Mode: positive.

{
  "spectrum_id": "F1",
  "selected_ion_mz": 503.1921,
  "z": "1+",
  "ions": [[85.029,7,"C4H5O2+"],[127.039,4,"C6H7O3+"],[137.060,100,"C8H9O2+"],[161.060,18,"C10H9O2+"],[163.075,12,"C10H11O2+"],[175.076,41,"C11H11O2+"],[187.075,14,"C12H11O2+"],[199.076,9,"C13H11O2+"],[251.107,14,"C17H15O2+"],[279.102,22,"C18H15O3+"],[291.102,17,"C19H15O3+"],[292.110,4],[311.128,45,"C19H19O4+"],[323.128,26,"C20H19O4+"]]
}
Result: The ion is C26H31O10+. Confidence 1.00. Eluted at 244 s.

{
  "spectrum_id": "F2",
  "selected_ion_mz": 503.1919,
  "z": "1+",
  "ions": [[85.029,9,"C4H5O2+"],[137.060,100,"C8H9O2+"],[161.060,23,"C10H9O2+"],[163.076,6,"C10H11O2+"],[175.076,43,"C11H11O2+"],[187.076,16,"C12H11O2+"],[199.075,10,"C13H11O2+"],[247.075,4],[251.107,15,"C17H15O2+"],[263.107,4],[279.102,21,"C18H15O3+"],[291.102,15,"C19H15O3+"],[311.128,47,"C19H19O4+"],[323.128,28,"C20H19O4+"]]
}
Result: The ion is C26H31O10+. Confidence 1.00. Eluted at 245 s.

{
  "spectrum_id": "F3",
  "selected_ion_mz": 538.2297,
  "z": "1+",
  "ions": [[137.060,100,"C8H9O2+"],[149.060,5,"C9H9O2+"],[161.060,22,"C10H9O2+"],[175.075,35,"C11H11O2+"],[187.076,9,"C12H11O2+"],[193.086,6,"C11H13O3+"],[205.087,7,"C12H13O3+"],[251.105,7],[279.101,16,"C18H15O3+"],[291.102,5,"C19H15O3+"],[311.128,47,"C19H19O4+"],[323.128,16],[329.140,8,"C19H21O5+"],[341.138,12,"C20H21O5+"]]
}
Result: Formula C26H32O11, ion [M+NH4]+. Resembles Dehydrodiconiferyl alcohol 4-O-beta-D-glucopyranoside (O(C)c1cc(C=CCO)cc2c1OC(c1ccc(OC3OC(CO)C(O)C(O)C3O)c(OC)c1)C2CO) but not peak for peak; possibly an isomer. Class: 2-arylbenzofuran flavonoids. Eluted at 245 s.

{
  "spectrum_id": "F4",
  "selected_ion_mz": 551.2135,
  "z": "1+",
  "ions": [[105.070,7,"C8H9+"],[131.050,4],[133.065,17,"C9H9O+"],[161.060,100,"C10H9O2+"],[191.070,65,"C11H11O3+"],[193.086,38,"C11H13O3+"]]
}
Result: The ion is C27H35O12+. Confidence 1.00. Eluted at 246 s.

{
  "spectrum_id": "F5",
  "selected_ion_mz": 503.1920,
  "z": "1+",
  "ions": [[85.029,6,"C4H5O2+"],[89.060,3],[137.060,100,"C8H9O2+"],[161.060,20,"C10H9O2+"],[175.076,40,"C11H11O2+"],[187.076,12,"C12H11O2+"],[199.076,9,"C13H11O2+"],[251.107,13,"C17H15O2+"],[263.108,4],[279.102,22,"C18H15O3+"],[291.102,16,"C19H15O3+"],[292.110,4],[311.128,46,"C19H19O4+"],[323.128,27,"C20H19O4+"]]
}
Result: The ion is C26H31O10+. Confidence 1.00. Eluted at 246 s.

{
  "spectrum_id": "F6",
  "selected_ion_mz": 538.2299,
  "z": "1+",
  "ions": [[85.029,6,"C4H5O2+"],[137.060,100,"C8H9O2+"],[161.060,27,"C10H9O2+"],[175.076,34,"C11H11O2+"],[187.076,8,"C12H11O2+"],[193.086,9,"C11H13O3+"],[205.086,7,"C12H13O3+"],[251.106,6,"C17H15O2+"],[279.103,19,"C18H15O3+"],[311.128,48,"C19H19O4+"],[323.127,18],[329.138,9,"C19H21O5+"],[333.923,9],[341.140,15,"C20H21O5+"]]
}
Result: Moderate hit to Dehydrodiconiferyl alcohol 4-O-beta-D-glucopyranoside, COc1cc(C2Oc3c(OC)cc(C=CCO)cc3C2CO)ccc1OC1OC(CO)C(O)C(O)C1O; C26H32O11 as [M+NH4]+. The formula is firmer than the structure. (Phenylpropanoids and polyketides / 2-arylbenzofuran flavonoids). Eluted at 246 s.

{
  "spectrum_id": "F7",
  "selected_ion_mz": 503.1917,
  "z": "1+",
  "ions": [[85.029,6,"C4H5O2+"],[137.060,100,"C8H9O2+"],[161.060,21,"C10H9O2+"],[175.076,41,"C11H11O2+"],[187.076,14,"C12H11O2+"],[199.075,10,"C13H11O2+"],[251.107,14,"C17H15O2+"],[259.076,3],[263.106,4,"C18H15O2+"],[279.102,22,"C18H15O3+"],[291.102,17,"C19H15O3+"],[292.109,4],[311.128,46,"C19H19O4+"],[323.128,28,"C20H19O4+"]]
}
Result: The ion is C26H31O10+. Confidence 1.00. Eluted at 247 s.

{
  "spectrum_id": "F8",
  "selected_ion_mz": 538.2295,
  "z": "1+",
  "ions": [[137.060,100,"C8H9O2+"],[149.060,6,"C9H9O2+"],[161.060,21,"C10H9O2+"],[175.076,36,"C11H11O2+"],[187.075,10,"C12H11O2+"],[193.086,8,"C11H13O3+"],[204.066,6],[205.086,6,"C12H13O3+"],[251.107,6,"C17H15O2+"],[279.102,18,"C18H15O3+"],[311.128,61,"C19H19O4+"],[323.128,18],[329.140,9,"C19H21O5+"],[341.139,15,"C20H21O5+"]]
}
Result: Level 3: C26H32O11 | [M+NH4]+ | Dehydrodiconiferyl alcohol 4-O-beta-D-glucopyranoside or isomer | COc1cc(C2Oc3c(OC)cc(C=CCO)cc3C2CO)ccc1OC1OC(CO)C(O)C(O)C1O. Belongs to Phenylpropanoids and polyketides / 2-arylbenzofuran flavonoids. Eluted at 247 s.

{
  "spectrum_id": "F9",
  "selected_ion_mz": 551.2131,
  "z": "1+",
  "ions": [[105.070,4,"C8H9+"],[133.065,14,"C9H9O+"],[161.060,100,"C10H9O2+"],[191.070,63,"C11H11O3+"],[193.086,45,"C11H13O3+"]]
}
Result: The ion is C27H35O12+. Confidence 1.00. Eluted at 248 s.

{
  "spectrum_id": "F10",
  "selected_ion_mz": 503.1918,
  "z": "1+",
  "ions": [[85.029,6,"C4H5O2+"],[137.060,100,"C8H9O2+"],[161.060,20,"C10H9O2+"],[175.076,40,"C11H11O2+"],[187.076,12,"C12H11O2+"],[199.075,8,"C13H11O2+"],[251.107,13,"C17H15O2+"],[279.102,22,"C18H15O3+"],[291.102,14,"C19H15O3+"],[292.109,3],[311.128,42,"C19H19O4+"],[323.128,25,"C20H19O4+"]]
}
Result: The ion is C26H31O10+. Confidence 1.00. Eluted at 248 s.

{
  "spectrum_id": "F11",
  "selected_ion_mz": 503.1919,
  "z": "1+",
  "ions": [[85.029,6,"C4H5O2+"],[137.060,100,"C8H9O2+"],[161.060,21,"C10H9O2+"],[175.076,39,"C11H11O2+"],[187.076,12,"C12H11O2+"],[199.075,8,"C13H11O2+"],[247.075,4],[251.107,14,"C17H15O2+"],[263.107,3],[279.102,23,"C18H15O3+"],[291.102,16,"C19H15O3+"],[292.110,4],[311.128,46,"C19H19O4+"],[323.128,25,"C20H19O4+"]]
}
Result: The ion is C26H31O10+. Confidence 1.00. Eluted at 249 s.

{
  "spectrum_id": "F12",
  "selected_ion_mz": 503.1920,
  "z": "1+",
  "ions": [[85.029,7,"C4H5O2+"],[137.060,100,"C8H9O2+"],[161.060,20,"C10H9O2+"],[175.076,39,"C11H11O2+"],[187.075,14,"C12H11O2+"],[199.075,9,"C13H11O2+"],[247.075,4,"C17H11O2+"],[251.107,12,"C17H15O2+"],[263.106,3],[279.102,22,"C18H15O3+"],[291.102,16,"C19H15O3+"],[311.128,51,"C19H19O4+"],[323.128,25,"C20H19O4+"]]
}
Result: The ion is C26H31O10+. Confidence 1.00. Eluted at 250 s.

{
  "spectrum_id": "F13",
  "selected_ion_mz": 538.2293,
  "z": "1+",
  "ions": [[137.060,100,"C8H9O2+"],[149.060,8,"C9H9O2+"],[161.060,26,"C10H9O2+"],[175.075,39,"C11H11O2+"],[187.075,12,"C12H11O2+"],[193.086,7,"C11H13O3+"],[205.086,6,"C12H13O3+"],[251.107,7,"C17H15O2+"],[279.101,19,"C18H15O3+"],[291.101,7,"C19H15O3+"],[311.128,60,"C19H19O4+"],[323.128,21],[329.137,7],[341.139,13,"C20H21O5+"]]
}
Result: Formula C26H32O11, ion [M+NH4]+. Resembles Dehydrodiconiferyl alcohol 4-O-beta-D-glucopyranoside (COc1cc(C2Oc3c(OC)cc(C=CCO)cc3C2CO)ccc1OC1OC(CO)C(O)C(O)C1O) but not peak for peak; possibly an isomer. (Phenylpropanoids and polyketides / 2-arylbenzofuran flavonoids). Eluted at 250 s.

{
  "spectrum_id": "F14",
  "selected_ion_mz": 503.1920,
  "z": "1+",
  "ions": [[85.029,7,"C4H5O2+"],[137.060,100,"C8H9O2+"],[161.060,22,"C10H9O2+"],[175.076,41,"C11H11O2+"],[187.076,13,"C12H11O2+"],[199.076,10,"C13H11O2+"],[251.107,15,"C17H15O2+"],[263.107,4],[279.102,25,"C18H15O3+"],[291.102,17,"C19H15O3+"],[292.110,5],[295.134,3],[311.128,48,"C19H19O4+"],[323.128,26,"C20H19O4+"]]
}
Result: The ion is C26H31O10+. Confidence 1.00. Eluted at 251 s.

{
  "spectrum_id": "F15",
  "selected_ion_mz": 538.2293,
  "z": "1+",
  "ions": [[137.060,100,"C8H9O2+"],[149.060,4,"C9H9O2+"],[161.060,29,"C10H9O2+"],[175.076,42,"C11H11O2+"],[187.075,9,"C12H11O2+"],[193.086,5,"C11H13O3+"],[205.086,7,"C12H13O3+"],[251.107,7,"C17H15O2+"],[279.102,23,"C18H15O3+"],[291.101,8,"C19H15O3+"],[311.128,58,"C19H19O4+"],[323.128,18],[329.137,10],[341.139,15,"C20H21O5+"]]
}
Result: [M+NH4]+ of C26H32O11. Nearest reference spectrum Dehydrodiconiferyl alcohol 4-O-beta-D-glucopyranoside, COc1cc(C2Oc3c(OC)cc(C=CCO)cc3C2CO)ccc1OC1OC(CO)C(O)C(O)C1O; the fit is partial, so an isomer is as likely. (Phenylpropanoids and polyketides > 2-arylbenzofuran flavonoids). Eluted at 251 s.

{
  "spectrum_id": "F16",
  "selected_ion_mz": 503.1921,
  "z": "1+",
  "ions": [[85.029,6,"C4H5O2+"],[137.060,100,"C8H9O2+"],[161.060,22,"C10H9O2+"],[175.076,43,"C11H11O2+"],[187.076,13,"C12H11O2+"],[199.075,8,"C13H11O2+"],[247.076,4],[251.107,14,"C17H15O2+"],[263.108,3],[279.102,24,"C18H15O3+"],[291.102,17,"C19H15O3+"],[292.109,3],[311.128,50,"C19H19O4+"],[323.128,23,"C20H19O4+"]]
}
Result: The ion is C26H31O10+. Confidence 1.00. Eluted at 252 s.

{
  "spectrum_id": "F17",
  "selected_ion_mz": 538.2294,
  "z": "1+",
  "ions": [[137.060,100,"C8H9O2+"],[149.060,5,"C9H9O2+"],[161.060,30,"C10H9O2+"],[175.076,47,"C11H11O2+"],[187.076,8,"C12H11O2+"],[193.086,8,"C11H13O3+"],[205.087,7,"C12H13O3+"],[251.107,8,"C17H15O2+"],[279.102,23,"C18H15O3+"],[291.101,7,"C19H15O3+"],[311.128,61,"C19H19O4+"],[323.127,21],[329.139,9,"C19H21O5+"],[341.138,15,"C20H21O5+"]]
}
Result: [M+NH4]+ of C26H32O11. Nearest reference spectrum Dehydrodiconiferyl alcohol 4-O-beta-D-glucopyranoside, COc1cc(C2Oc3c(OC)cc(C=CCO)cc3C2CO)ccc1OC1OC(CO)C(O)C(O)C1O; the fit is partial, so an isomer is as likely. Belongs to Phenylpropanoids and polyketides > 2-arylbenzofuran flavonoids. Eluted at 252 s.

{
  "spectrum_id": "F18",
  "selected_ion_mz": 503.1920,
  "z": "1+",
  "ions": [[85.029,7,"C4H5O2+"],[137.060,100,"C8H9O2+"],[161.060,23,"C10H9O2+"],[175.076,40,"C11H11O2+"],[187.076,13,"C12H11O2+"],[199.075,9,"C13H11O2+"],[251.107,14,"C17H15O2+"],[263.106,4],[279.102,25,"C18H15O3+"],[291.102,15,"C19H15O3+"],[292.110,4],[311.128,51,"C19H19O4+"],[323.128,27,"C20H19O4+"]]
}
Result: The ion is C26H31O10+. Confidence 1.00. Eluted at 252 s.

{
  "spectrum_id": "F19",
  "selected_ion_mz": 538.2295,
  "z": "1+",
  "ions": [[137.060,100,"C8H9O2+"],[149.060,6,"C9H9O2+"],[161.060,26,"C10H9O2+"],[175.076,41,"C11H11O2+"],[187.075,9,"C12H11O2+"],[193.086,9,"C11H13O3+"],[205.086,8,"C12H13O3+"],[251.107,8,"C17H15O2+"],[279.102,17,"C18H15O3+"],[291.101,7,"C19H15O3+"],[311.128,66,"C19H19O4+"],[323.127,18],[329.139,9,"C19H21O5+"],[341.139,19,"C20H21O5+"]]
}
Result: [M+NH4]+ of C26H32O11. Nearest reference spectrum Dehydrodiconiferyl alcohol 4-O-beta-D-glucopyranoside, COc1cc(C2Oc3c(OC)cc(C=CCO)cc3C2CO)ccc1OC1OC(CO)C(O)C(O)C1O; the fit is partial, so an isomer is as likely. (Phenylpropanoids and polyketides / 2-arylbenzofuran flavonoids). Eluted at 253 s.

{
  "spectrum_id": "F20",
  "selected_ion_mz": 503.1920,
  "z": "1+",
  "ions": [[85.029,6,"C4H5O2+"],[137.060,100,"C8H9O2+"],[161.060,21,"C10H9O2+"],[175.076,44,"C11H11O2+"],[187.076,14,"C12H11O2+"],[199.075,11,"C13H11O2+"],[251.107,15,"C17H15O2+"],[259.075,3],[263.107,4],[279.102,25,"C18H15O3+"],[291.102,16,"C19H15O3+"],[292.110,5],[311.128,51,"C19H19O4+"],[323.128,27,"C20H19O4+"]]
}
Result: The ion is C26H31O10+. Confidence 1.00. Eluted at 253 s.

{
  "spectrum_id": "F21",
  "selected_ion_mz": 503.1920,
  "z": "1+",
  "ions": [[85.029,10,"C4H5O2+"],[137.060,100,"C8H9O2+"],[161.060,20,"C10H9O2+"],[163.076,5,"C10H11O2+"],[175.076,46,"C11H11O2+"],[187.076,13,"C12H11O2+"],[199.076,12,"C13H11O2+"],[251.107,13,"C17H15O2+"],[263.107,4,"C18H15O2+"],[279.102,23,"C18H15O3+"],[291.102,18,"C19H15O3+"],[292.109,6],[311.128,44,"C19H19O4+"],[323.128,34,"C20H19O4+"]]
}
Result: The ion is C26H31O10+. Confidence 1.00. Eluted at 254 s.

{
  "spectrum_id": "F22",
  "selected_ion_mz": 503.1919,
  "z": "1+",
  "ions": [[85.029,10,"C4H5O2+"],[137.060,100,"C8H9O2+"],[161.060,21,"C10H9O2+"],[163.076,4],[175.076,47,"C11H11O2+"],[187.076,12,"C12H11O2+"],[199.076,12,"C13H11O2+"],[251.107,13,"C17H15O2+"],[263.106,4,"C18H15O2+"],[279.102,22,"C18H15O3+"],[291.102,17,"C19H15O3+"],[292.110,5],[311.128,47,"C19H19O4+"],[323.128,29,"C20H19O4+"]]
}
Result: The ion is C26H31O10+. Confidence 1.00. Eluted at 256 s.

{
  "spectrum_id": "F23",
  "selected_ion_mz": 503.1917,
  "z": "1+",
  "ions": [[85.029,9,"C4H5O2+"],[137.060,100,"C8H9O2+"],[161.060,21,"C10H9O2+"],[175.075,37,"C11H11O2+"],[187.076,14,"C12H11O2+"],[199.075,10,"C13H11O2+"],[251.107,11,"C17H15O2+"],[279.102,22,"C18H15O3+"],[291.102,15,"C19H15O3+"],[292.110,3],[295.132,4],[311.128,45,"C19H19O4+"],[323.128,25,"C20H19O4+"],[503.189,3,"C26H31O10+ precursor"]]
}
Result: The ion is C26H31O10+. Confidence 1.00. Eluted at 257 s.

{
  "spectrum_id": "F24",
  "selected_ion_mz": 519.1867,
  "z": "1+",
  "ions": [[137.060,98,"C8H9O2+"],[161.060,28,"C10H9O2+"],[191.070,18,"C11H11O3+"],[217.086,20,"C13H13O3+"],[289.085,26],[291.102,17,"C19H15O3+"],[307.097,96,"C19H15O4+"],[309.113,30,"C19H17O4+"],[321.112,100,"C20H17O4+"],[323.127,20],[327.123,99,"C19H19O5+"],[339.123,96,"C20H19O5+"],[357.134,51,"C20H21O6+"],[519.187,32,"C26H31O11+ precursor"]]
}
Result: The ion is C26H31O11+. Confidence 0.98. Eluted at 257 s.

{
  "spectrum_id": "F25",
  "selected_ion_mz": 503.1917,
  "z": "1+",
  "ions": [[85.029,8,"C4H5O2+"],[137.060,100,"C8H9O2+"],[161.060,24,"C10H9O2+"],[175.076,40,"C11H11O2+"],[187.076,15,"C12H11O2+"],[199.076,11,"C13H11O2+"],[251.108,14,"C17H15O2+"],[263.106,6,"C18H15O2+"],[279.102,23,"C18H15O3+"],[291.101,21,"C19H15O3+"],[299.062,6],[311.128,49,"C19H19O4+"],[323.128,27,"C20H19O4+"],[440.104,4]]
}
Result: The ion is C26H31O10+. Confidence 1.00. Eluted at 258 s.

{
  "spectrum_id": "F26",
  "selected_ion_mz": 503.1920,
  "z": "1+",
  "ions": [[85.029,9,"C4H5O2+"],[137.060,100,"C8H9O2+"],[149.061,4,"C9H9O2+"],[161.060,20,"C10H9O2+"],[167.070,5,"C9H11O3+"],[175.076,48,"C11H11O2+"],[187.076,19,"C12H11O2+"],[199.076,11,"C13H11O2+"],[247.075,4],[251.106,13,"C17H15O2+"],[279.102,21,"C18H15O3+"],[291.102,16,"C19H15O3+"],[311.129,51,"C19H19O4+"],[323.128,27,"C20H19O4+"]]
}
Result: The ion is C26H31O10+. Confidence 1.00. Eluted at 259 s.

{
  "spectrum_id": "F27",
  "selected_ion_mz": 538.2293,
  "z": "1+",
  "ions": [[137.060,100,"C8H9O2+"],[149.060,7,"C9H9O2+"],[161.060,27,"C10H9O2+"],[175.076,38,"C11H11O2+"],[187.076,8,"C12H11O2+"],[193.086,8,"C11H13O3+"],[205.086,6,"C12H13O3+"],[251.107,7,"C17H15O2+"],[279.102,20,"C18H15O3+"],[291.102,6,"C19H15O3+"],[311.128,57,"C19H19O4+"],[323.128,17],[329.138,7,"C19H21O5+"],[341.138,15,"C20H21O5+"]]
}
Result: [M+NH4]+, C26H32O11, C(O)C=Cc1cc(OC)c2c(c1)C(CO)C(c1ccc(OC3OC(CO)C(O)C(O)C3O)c(OC)c1)O2, Dehydrodiconiferyl alcohol 4-O-beta-D-glucopyranoside [level 2] A positional isomer or stereoisomer could give the same spectrum. (2-arylbenzofuran flavonoids). Eluted at 260 s.

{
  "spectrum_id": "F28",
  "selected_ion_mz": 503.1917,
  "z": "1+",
  "ions": [[85.029,6,"C4H5O2+"],[137.060,100,"C8H9O2+"],[161.060,22,"C10H9O2+"],[175.076,40,"C11H11O2+"],[187.076,15,"C12H11O2+"],[199.076,10,"C13H11O2+"],[247.076,3],[251.107,15,"C17H15O2+"],[263.107,3],[279.102,23,"C18H15O3+"],[291.102,15,"C19H15O3+"],[292.110,4],[311.128,46,"C19H19O4+"],[323.128,24,"C20H19O4+"]]
}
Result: The ion is C26H31O10+. Confidence 1.00. Eluted at 261 s.

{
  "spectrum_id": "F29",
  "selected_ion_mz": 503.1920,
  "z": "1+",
  "ions": [[85.029,5,"C4H5O2+"],[137.060,100,"C8H9O2+"],[161.060,20,"C10H9O2+"],[175.076,38,"C11H11O2+"],[187.076,13,"C12H11O2+"],[199.076,10,"C13H11O2+"],[251.107,13,"C17H15O2+"],[263.107,4],[279.102,23,"C18H15O3+"],[291.102,15,"C19H15O3+"],[292.110,4],[311.128,44,"C19H19O4+"],[323.128,23,"C20H19O4+"]]
}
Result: The ion is C26H31O10+. Confidence 1.00. Eluted at 263 s.

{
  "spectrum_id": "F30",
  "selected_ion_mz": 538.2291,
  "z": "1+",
  "ions": [[137.060,100,"C8H9O2+"],[149.060,5,"C9H9O2+"],[161.060,25,"C10H9O2+"],[175.076,41,"C11H11O2+"],[187.076,10,"C12H11O2+"],[193.086,8,"C11H13O3+"],[205.086,8,"C12H13O3+"],[251.107,7,"C17H15O2+"],[279.102,19,"C18H15O3+"],[291.102,7,"C19H15O3+"],[311.128,56,"C19H19O4+"],[323.128,18],[329.138,8,"C19H21O5+"],[341.139,16,"C20H21O5+"]]
}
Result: Neutral formula C26H32O11 ([M+NH4]+); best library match Dehydrodiconiferyl alcohol 4-O-beta-D-glucopyranoside, SMILES COc1cc(C2Oc3c(OC)cc(C=CCO)cc3C2CO)ccc1OC1OC(CO)C(O)C(O)C1O. Regioisomers cannot be ruled out by MS2. Class: 2-arylbenzofuran flavonoids. Eluted at 263 s.

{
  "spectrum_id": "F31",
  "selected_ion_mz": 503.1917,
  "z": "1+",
  "ions": [[85.029,6,"C4H5O2+"],[137.060,100,"C8H9O2+"],[161.060,22,"C10H9O2+"],[175.076,41,"C11H11O2+"],[187.076,14,"C12H11O2+"],[199.076,9,"C13H11O2+"],[251.107,12,"C17H15O2+"],[263.107,4],[279.102,22,"C18H15O3+"],[291.102,15,"C19H15O3+"],[292.109,3],[295.134,3],[311.128,46,"C19H19O4+"],[323.128,22,"C20H19O4+"]]
}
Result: The ion is C26H31O10+. Confidence 1.00. Eluted at 264 s.

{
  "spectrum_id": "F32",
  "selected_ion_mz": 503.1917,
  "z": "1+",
  "ions": [[85.029,7,"C4H5O2+"],[137.060,100,"C8H9O2+"],[161.060,23,"C10H9O2+"],[167.071,6,"C9H11O3+"],[175.076,43,"C11H11O2+"],[187.076,11,"C12H11O2+"],[199.075,11,"C13H11O2+"],[251.107,11,"C17H15O2+"],[263.107,6,"C18H15O2+"],[279.103,18,"C18H15O3+"],[291.103,22,"C19H15O3+"],[311.128,42,"C19H19O4+"],[323.129,29,"C20H19O4+"],[503.186,5,"C26H31O10+ precursor"]]
}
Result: The ion is C26H31O10+. Confidence 1.00. Eluted at 265 s.

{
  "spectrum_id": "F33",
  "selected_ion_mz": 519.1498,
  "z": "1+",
  "ions": [[69.034,6,"C4H5O+"],[85.029,18,"C4H5O2+"],[97.029,6,"C5H5O2+"],[131.049,9,"C9H7O+"],[137.060,6,"C8H9O2+"],[149.059,9,"C9H9O2+"],[161.060,20,"C10H9O2+"],[163.076,8,"C10H11O2+"],[177.055,49,"C10H9O3+"],[179.035,14,"C9H7O4+"],[307.060,34,"C18H11O5+"],[307.097,7,"C19H15O4+"],[339.087,59,"C19H15O6+"],[357.097,100,"C19H17O7+"]]
}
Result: Likely formula C25H26O12 ([M+H]+, ion C25H27O12+). Class: Coumarinolignans. Confidence 0.85. Eluted at 265 s.

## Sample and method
Sample origin: Nicotiana tabacum
Acquired on: Orbitrap Fusion
Sample: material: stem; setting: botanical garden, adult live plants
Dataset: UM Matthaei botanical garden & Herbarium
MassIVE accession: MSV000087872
